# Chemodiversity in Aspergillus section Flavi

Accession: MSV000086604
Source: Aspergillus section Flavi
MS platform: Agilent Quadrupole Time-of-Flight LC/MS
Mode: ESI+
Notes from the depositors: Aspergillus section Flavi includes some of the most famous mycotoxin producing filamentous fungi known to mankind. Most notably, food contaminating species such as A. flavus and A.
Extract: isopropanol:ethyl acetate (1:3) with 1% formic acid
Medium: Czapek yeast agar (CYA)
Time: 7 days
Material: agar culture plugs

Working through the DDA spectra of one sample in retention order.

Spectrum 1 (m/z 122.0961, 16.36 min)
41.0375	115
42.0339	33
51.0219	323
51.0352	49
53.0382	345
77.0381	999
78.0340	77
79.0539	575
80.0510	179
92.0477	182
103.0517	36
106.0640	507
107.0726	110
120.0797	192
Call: Ion C8H12N+, likely [M+H]+ of C8H11N; structure open. Confidence 0.99.
Peak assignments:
  51.0219 = C4H3+
  53.0382 = C4H5+
  77.0381 = C6H5+
  78.0340 = C5H4N+
  79.0539 = C6H7+
  106.0640 = C7H8N+
  107.0726 = C7H9N+•
Structure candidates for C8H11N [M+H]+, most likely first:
  2,4,6-Trimethylpyridine, Cc1cc(C)nc(C)c1 0.28
  2,3,6-trimethylpyridine, Cc1ccc(C)c(C)n1 0.06
  2,3,5-Trimethylpyridine, Cc1cnc(C)c(C)c1 0.04
  none of these 0.62

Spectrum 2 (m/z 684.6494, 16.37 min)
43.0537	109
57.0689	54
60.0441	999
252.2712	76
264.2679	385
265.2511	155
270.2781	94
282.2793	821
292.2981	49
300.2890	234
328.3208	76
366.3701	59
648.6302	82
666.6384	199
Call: Ion C42H86NO5+, likely [M+H]+ of C42H85NO5; structure open. Confidence 0.96.
Peak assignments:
  43.0537 = C3H7+
  57.0689 = C4H9+
  60.0441 = C2H6NO+
  264.2679 = C18H34N+
  265.2511 = C18H33O+
  270.2781 = C17H36NO+
  282.2793 = C18H36NO+
  292.2981 = C20H38N+
  300.2890 = C18H38NO2+
  328.3208 = C20H42NO2+
  648.6302 = C42H82NO3+
  666.6384 = C42H84NO4+

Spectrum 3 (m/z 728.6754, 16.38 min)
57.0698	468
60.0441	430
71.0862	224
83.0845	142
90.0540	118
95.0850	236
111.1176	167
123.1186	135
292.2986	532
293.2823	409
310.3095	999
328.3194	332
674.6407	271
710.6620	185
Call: Tentative composition C44H90NO6+. Confidence 0.80.
Peak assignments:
  57.0698 = C4H9+
  60.0441 = C2H6NO+
  71.0862 = C5H11+
  83.0845 = C6H11+
  90.0540 = C3H8NO2+
  95.0850 = C7H11+
  292.2986 = C20H38N+
  293.2823 = C20H37O+
  310.3095 = C20H40NO+
  328.3194 = C20H42NO2+
  674.6407 = C44H84NO3+
  710.6620 = C44H88NO5+
